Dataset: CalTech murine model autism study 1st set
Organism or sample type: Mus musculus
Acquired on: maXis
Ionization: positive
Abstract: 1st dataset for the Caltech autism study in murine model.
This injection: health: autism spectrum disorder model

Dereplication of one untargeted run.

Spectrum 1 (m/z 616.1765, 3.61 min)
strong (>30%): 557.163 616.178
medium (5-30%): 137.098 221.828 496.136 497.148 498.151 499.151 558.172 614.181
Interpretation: No annotation.

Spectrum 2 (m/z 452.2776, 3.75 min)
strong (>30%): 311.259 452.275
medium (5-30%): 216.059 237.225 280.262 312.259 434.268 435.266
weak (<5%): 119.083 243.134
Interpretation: lysophosphatidylethanolamine; LPE 16:1; C21H42NO7P; [M+H]+.
Annotated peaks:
- 243.134 C9H24O5P+
- 280.262 C18H34NO+ (C3H9O6P lost)
- 452.275 C21H43NO7P+ (precursor)

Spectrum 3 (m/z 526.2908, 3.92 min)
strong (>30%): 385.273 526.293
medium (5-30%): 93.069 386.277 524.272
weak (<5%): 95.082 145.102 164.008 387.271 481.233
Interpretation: Fragments are those of a lysophosphatidylethanolamine. Mass fits LPE 22:6, C27H44NO7P, as [M+H]+.
Annotated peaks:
- 93.069 C7H9+
- 385.273 C25H37O3+ (C2H8NO4P lost)
- 481.233 C25H38O7P+ (C2H7N lost)
- 526.293 C27H45NO7P+ (precursor)

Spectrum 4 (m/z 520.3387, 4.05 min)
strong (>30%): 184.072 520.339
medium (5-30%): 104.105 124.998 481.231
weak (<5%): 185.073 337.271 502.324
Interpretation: Fragments are those of a lysophosphatidylcholine. Mass fits LPC 18:2, C26H50NO7P, as [M+H]+. The chain is known only by its carbons and double bonds.
Annotated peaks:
- 184.072 C9H12O4+•
- 337.271 C21H37O3+ (C5H14NO4P lost)
- 520.339 C26H51NO7P+ (precursor)

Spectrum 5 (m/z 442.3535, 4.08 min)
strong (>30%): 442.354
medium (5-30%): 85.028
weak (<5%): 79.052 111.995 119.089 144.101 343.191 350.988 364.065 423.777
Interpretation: Fragments are those of a acylcarnitine. Mass fits CAR 18:1;O, C25H47NO5, as [M+H]+. The places of the oxygens and of any double bond are not determined.
Annotated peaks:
- 85.028 C4H5O2+
- 144.101 C7H14NO2+
- 442.354 C25H48NO5+ (precursor)

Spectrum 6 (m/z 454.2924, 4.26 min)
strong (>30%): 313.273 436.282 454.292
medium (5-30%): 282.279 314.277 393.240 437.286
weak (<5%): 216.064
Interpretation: [M+H]+ of LPE 16:0, C21H44NO7P (rule-based lipid annotation). The spectrum gives chain length, not branching or attachment site.
Annotated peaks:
- 282.279 C18H36NO+ (C3H9O6P lost)
- 313.273 C19H37O3+ (C2H8NO4P lost)
- 393.240 C19H38O6P+ (C2H7NO lost)
- 436.282 C21H43NO6P+ (H2O lost)
- 454.292 C21H45NO7P+ (precursor)

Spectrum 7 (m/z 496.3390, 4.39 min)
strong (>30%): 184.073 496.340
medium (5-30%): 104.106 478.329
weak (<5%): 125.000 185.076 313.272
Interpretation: LPC 16:0, C24H50NO7P, [M+H]+; lysophosphatidylcholine by its class-specific fragments.
Annotated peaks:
- 104.106 C5H14NO+
- 125.000 C2H6O4P+
- 184.073 C5H15NO4P+
- 313.272 C19H37O3+ (C5H14NO4P lost)
- 478.329 C24H49NO6P+ (H2O lost)
- 496.340 C24H51NO7P+ (precursor)

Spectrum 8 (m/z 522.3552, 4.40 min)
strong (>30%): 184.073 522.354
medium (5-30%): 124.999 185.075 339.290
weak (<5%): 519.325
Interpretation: Composition C26H53NO7P+; not identified further. Likely class: Glycerophospholipids. Confidence 1.00.
Annotated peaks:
- 124.999 C2H6O4P+
- 184.073 C5H15NO4P+
- 339.290 C21H39O3+ (C5H14NO4P lost)
- 522.354 C26H53NO7P+ (precursor)

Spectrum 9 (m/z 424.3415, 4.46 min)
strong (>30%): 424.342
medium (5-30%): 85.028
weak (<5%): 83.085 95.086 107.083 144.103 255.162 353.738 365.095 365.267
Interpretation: Composition C25H46NO4+; not identified further. Likely class: Fatty Acyls. Confidence 0.99.
Annotated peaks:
- 83.085 C6H11+
- 85.028 C4H5O2+
- 365.267 C22H37O4+ (C3H9N lost)
- 424.342 C25H46NO4+ (precursor)

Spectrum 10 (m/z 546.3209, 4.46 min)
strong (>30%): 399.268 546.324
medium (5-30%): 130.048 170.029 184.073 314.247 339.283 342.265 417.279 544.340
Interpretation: No annotation.

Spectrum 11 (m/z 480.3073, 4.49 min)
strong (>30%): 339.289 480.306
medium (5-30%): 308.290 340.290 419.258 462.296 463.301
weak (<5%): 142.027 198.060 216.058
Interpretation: [M+H]+ of LPE 18:1, C23H46NO7P (rule-based lipid annotation).
Annotated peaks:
- 339.289 C21H39O3+ (C2H8NO4P lost)
- 462.296 C23H45NO6P+ (H2O lost)
- 480.306 C23H47NO7P+ (precursor)

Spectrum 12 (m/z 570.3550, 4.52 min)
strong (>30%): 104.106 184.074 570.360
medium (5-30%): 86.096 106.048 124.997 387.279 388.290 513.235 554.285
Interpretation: lysophosphatidylcholine; LPC 22:5; C30H52NO7P; [M+H]+. The chain is known only by its carbons and double bonds.
Annotated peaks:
- 86.096 C5H12N+
- 104.106 C5H14NO+
- 570.360 C30H53NO7P+ (precursor)

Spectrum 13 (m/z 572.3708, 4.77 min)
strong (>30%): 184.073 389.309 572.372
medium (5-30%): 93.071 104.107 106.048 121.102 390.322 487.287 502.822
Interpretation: lysophosphatidylcholine; LPC 22:4; C30H54NO7P; [M+H]+.
Annotated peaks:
- 104.107 C5H14NO+
- 184.073 C5H15NO4P+
- 572.372 C30H55NO7P+ (precursor)

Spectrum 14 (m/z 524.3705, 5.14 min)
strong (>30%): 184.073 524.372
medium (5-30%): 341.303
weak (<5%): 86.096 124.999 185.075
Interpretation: Composition C26H55NO7P+; not identified further. Likely class: Glycerophospholipids. Confidence 1.00.
Annotated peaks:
- 124.999 C2H6O4P+
- 184.073 C5H15NO4P+
- 341.303 C21H41O3+ (C5H14NO4P lost)
- 524.372 C26H55NO7P+ (precursor)

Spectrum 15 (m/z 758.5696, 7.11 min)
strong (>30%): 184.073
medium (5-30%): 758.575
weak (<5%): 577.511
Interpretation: Fragments are those of a phosphatidylcholine. Mass fits PC 34:2, C42H80NO8P, as [M+H]+. Only the total of carbons and double bonds is known.
Annotated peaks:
- 184.073 C5H15NO4P+
- 758.575 C42H81NO8P+ (precursor)

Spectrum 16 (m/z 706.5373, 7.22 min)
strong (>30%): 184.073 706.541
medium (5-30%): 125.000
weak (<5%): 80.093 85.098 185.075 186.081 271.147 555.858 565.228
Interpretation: [M+H]+ of PC 30:0, C38H76NO8P (rule-based lipid annotation). Only the total of carbons and double bonds is known.
Annotated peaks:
- 125.000 C2H6O4P+
- 184.073 C5H15NO4P+
- 706.541 C38H77NO8P+ (precursor)

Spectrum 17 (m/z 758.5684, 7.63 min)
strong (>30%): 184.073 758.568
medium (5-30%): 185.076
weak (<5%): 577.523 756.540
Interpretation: Fragments are those of a phosphatidylcholine. Mass fits PC 34:2, C42H80NO8P, as [M+H]+.
Annotated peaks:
- 184.073 C5H15NO4P+
- 758.568 C42H81NO8P+ (precursor)

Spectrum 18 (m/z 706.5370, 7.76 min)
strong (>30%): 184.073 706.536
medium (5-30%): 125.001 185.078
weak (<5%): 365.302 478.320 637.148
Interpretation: PC 30:0, C38H76NO8P, [M+H]+; phosphatidylcholine by its class-specific fragments.
Annotated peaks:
- 184.073 C5H15NO4P+
- 706.536 C38H77NO8P+ (precursor)

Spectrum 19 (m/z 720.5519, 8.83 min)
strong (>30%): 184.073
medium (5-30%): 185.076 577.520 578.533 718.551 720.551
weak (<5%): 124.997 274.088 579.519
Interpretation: Fragments are those of a phosphatidylcholine. Mass fits PC 31:0, C39H78NO8P, as [M+H]+.
Annotated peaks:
- 184.073 C5H15NO4P+
- 720.551 C39H79NO8P+ (precursor)

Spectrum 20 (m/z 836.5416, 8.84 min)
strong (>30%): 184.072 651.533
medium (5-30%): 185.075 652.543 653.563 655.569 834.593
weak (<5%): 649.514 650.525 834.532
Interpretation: Fragments are those of a phosphatidylserine. Mass fits PS 40:6, C46H78NO10P, as [M+H]+.
Annotated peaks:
- 649.514 C36H74O7P+ (C10H5NO3 lost)
- 650.525 C39H73NO4P+ (C7H6O6 lost)
- 651.533 C43H71O4+ (C3H8NO6P lost)
- 652.543 C39H75NO4P+ (C7H4O6 lost)

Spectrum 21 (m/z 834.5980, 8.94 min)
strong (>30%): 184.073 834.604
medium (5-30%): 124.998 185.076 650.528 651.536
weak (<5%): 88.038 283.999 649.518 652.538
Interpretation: Fragments are those of a phosphatidylcholine. Mass fits PC 40:6, C48H84NO8P, as [M+H]+.
Annotated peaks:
- 184.073 C5H15NO4P+
- 651.536 C46H69NO+•
- 834.604 C48H85NO8P+ (precursor)

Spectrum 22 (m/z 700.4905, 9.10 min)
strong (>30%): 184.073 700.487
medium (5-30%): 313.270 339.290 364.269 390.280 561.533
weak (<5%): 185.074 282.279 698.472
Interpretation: Level 3: PC 30:3 | C38H70NO8P | [M+H]+.
Annotated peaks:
- 184.073 C5H15NO4P+
- 339.290 C24H37N+•
- 700.487 C38H71NO8P+ (precursor)

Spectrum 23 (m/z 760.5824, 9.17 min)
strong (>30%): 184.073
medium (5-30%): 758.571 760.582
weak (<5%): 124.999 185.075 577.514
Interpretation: phosphatidylcholine; PC 34:1; C42H82NO8P; [M+H]+. Only the total of carbons and double bonds is known.
Annotated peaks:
- 124.999 C2H6O4P+
- 184.073 C5H15NO4P+
- 760.582 C42H83NO8P+ (precursor)

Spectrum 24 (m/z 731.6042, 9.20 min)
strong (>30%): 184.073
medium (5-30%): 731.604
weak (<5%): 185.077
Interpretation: [M+H]+ of SM 36:1;O2, C41H83N2O6P (rule-based lipid annotation).
Annotated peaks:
- 184.073 C5H15NO4P+
- 731.604 C41H84N2O6P+ (precursor)

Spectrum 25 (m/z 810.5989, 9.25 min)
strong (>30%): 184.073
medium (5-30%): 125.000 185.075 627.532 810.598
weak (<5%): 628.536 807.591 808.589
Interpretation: Level 3: PC 38:4 | C46H84NO8P | [M+H]+.
Annotated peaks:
- 125.000 C2H6O4P+
- 184.073 C5H15NO4P+
- 627.532 C41H71O4+ (C5H14NO4P lost)
- 810.598 C46H85NO8P+ (precursor)

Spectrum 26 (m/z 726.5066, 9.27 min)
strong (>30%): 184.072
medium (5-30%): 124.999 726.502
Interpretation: [M+H]+ of PC 32:4, C40H72NO8P (rule-based lipid annotation).
Annotated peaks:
- 124.999 C2H6O4P+
- 184.072 C5H15NO4P+
- 726.502 C40H73NO8P+ (precursor)

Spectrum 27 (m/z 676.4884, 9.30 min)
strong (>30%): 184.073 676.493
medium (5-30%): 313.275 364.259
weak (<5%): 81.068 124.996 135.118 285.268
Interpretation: [M+H]+ of PC 28:1, C36H70NO8P (rule-based lipid annotation).
Annotated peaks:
- 184.073 C5H15NO4P+
- 313.275 C22H35N+•
- 364.259 C18H39NO4P+
- 676.493 C36H71NO8P+ (precursor)

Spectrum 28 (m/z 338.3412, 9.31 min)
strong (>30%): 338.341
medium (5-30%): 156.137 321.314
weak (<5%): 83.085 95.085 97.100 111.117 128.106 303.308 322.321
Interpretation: C22H44NO+; most likely C22H43NO as [M+H]+. No structure assigned. Likely class: Fatty Acyls. Confidence 0.95.
Annotated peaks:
- 83.085 C6H11+
- 95.085 C7H11+
- 111.117 C8H15+
- 128.106 C7H14NO+
- 156.137 C9H18NO+ (C13H26 lost)
- 321.314 C22H41O+ (NH3 lost)
- 338.341 C22H44NO+ (precursor)

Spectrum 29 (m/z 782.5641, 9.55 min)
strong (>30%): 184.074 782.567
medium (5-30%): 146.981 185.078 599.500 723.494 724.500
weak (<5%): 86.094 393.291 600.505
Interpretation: Composition C42H82NNaO8P+; not identified further. Confidence 0.97.
Annotated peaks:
- 146.981 C2H5NaO4P+
- 723.494 C39H73NaO8P+ (C3H9N lost)
- 782.567 C42H82NNaO8P+ (precursor)

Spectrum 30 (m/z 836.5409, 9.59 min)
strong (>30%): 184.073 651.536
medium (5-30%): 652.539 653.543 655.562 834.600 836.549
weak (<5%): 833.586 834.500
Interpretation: Level 3: PS 40:6 | C46H78NO10P | [M+H]+.
Annotated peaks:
- 652.539 C39H75NO4P+ (C7H4O6 lost)
- 655.562 C43H75O4+ (C3H4NO6P lost)
- 836.549 C46H79NO10P+ (precursor)

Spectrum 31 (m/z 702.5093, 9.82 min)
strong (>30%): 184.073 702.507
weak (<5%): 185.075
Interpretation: phosphatidylcholine; PC 30:2; C38H72NO8P; [M+H]+. Sum composition; the individual chains are not resolved.
Annotated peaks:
- 184.073 C5H15NO4P+
- 702.507 C38H73NO8P+ (precursor)

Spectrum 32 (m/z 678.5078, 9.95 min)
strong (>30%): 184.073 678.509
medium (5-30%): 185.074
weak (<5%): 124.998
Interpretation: Level 3: PC 28:0 | C36H72NO8P | [M+H]+.
Annotated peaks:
- 184.073 C5H15NO4P+
- 678.509 C36H73NO8P+ (precursor)

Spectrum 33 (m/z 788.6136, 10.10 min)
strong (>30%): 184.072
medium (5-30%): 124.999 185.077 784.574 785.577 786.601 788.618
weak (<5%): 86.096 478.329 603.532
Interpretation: Lipid: PC 36:1 (C44H86NO8P, [M+H]+).
Annotated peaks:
- 86.096 C5H12N+
- 124.999 C2H6O4P+
- 184.072 C5H15NO4P+
- 603.532 C39H71O4+ (C5H16NO4P lost)
- 788.618 C44H87NO8P+ (precursor)

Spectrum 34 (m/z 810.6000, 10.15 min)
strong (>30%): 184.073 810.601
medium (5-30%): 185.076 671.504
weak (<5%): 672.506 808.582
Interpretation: Fragments are those of a phosphatidylcholine. Mass fits PC 38:4, C46H84NO8P, as [M+H]+.
Annotated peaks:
- 184.073 C5H15NO4P+
- 810.601 C46H85NO8P+ (precursor)

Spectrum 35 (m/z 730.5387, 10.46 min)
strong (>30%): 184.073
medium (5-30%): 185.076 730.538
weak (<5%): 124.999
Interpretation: Fragments are those of a phosphatidylcholine. Mass fits PC 32:2, C40H76NO8P, as [M+H]+.
Annotated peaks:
- 124.999 C2H6O4P+
- 184.073 C5H15NO4P+
- 730.538 C40H77NO8P+ (precursor)

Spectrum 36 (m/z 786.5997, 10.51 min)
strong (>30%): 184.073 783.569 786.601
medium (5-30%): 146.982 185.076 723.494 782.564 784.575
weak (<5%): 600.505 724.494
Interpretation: Composition C44H85NO8P+; not identified further. Likely class: Glycerophospholipids. Confidence 0.99.
Annotated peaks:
- 184.073 C5H15NO4P+
- 786.601 C44H85NO8P+ (precursor)

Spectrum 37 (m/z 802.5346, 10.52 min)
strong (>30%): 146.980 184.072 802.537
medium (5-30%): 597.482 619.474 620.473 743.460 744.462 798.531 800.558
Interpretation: Composition C44H78NNaO8P+; not identified further. Likely class: Glycerophospholipids. Confidence 0.94.
Annotated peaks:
- 184.072 C9H12O4+•
- 743.460 C41H69NaO8P+ (C3H9N lost)
- 802.537 C44H78NNaO8P+ (precursor)

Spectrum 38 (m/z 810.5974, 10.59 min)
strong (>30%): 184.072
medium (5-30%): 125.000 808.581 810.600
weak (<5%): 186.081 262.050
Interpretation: C46H85NO8P+; most likely C46H84NO8P as [M+H]+. No structure assigned. Likely class: Glycerophospholipids. Confidence 0.95.
Annotated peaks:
- 125.000 C2H6O4P+
- 184.072 C5H15NO4P+
- 810.600 C46H85NO8P+ (precursor)
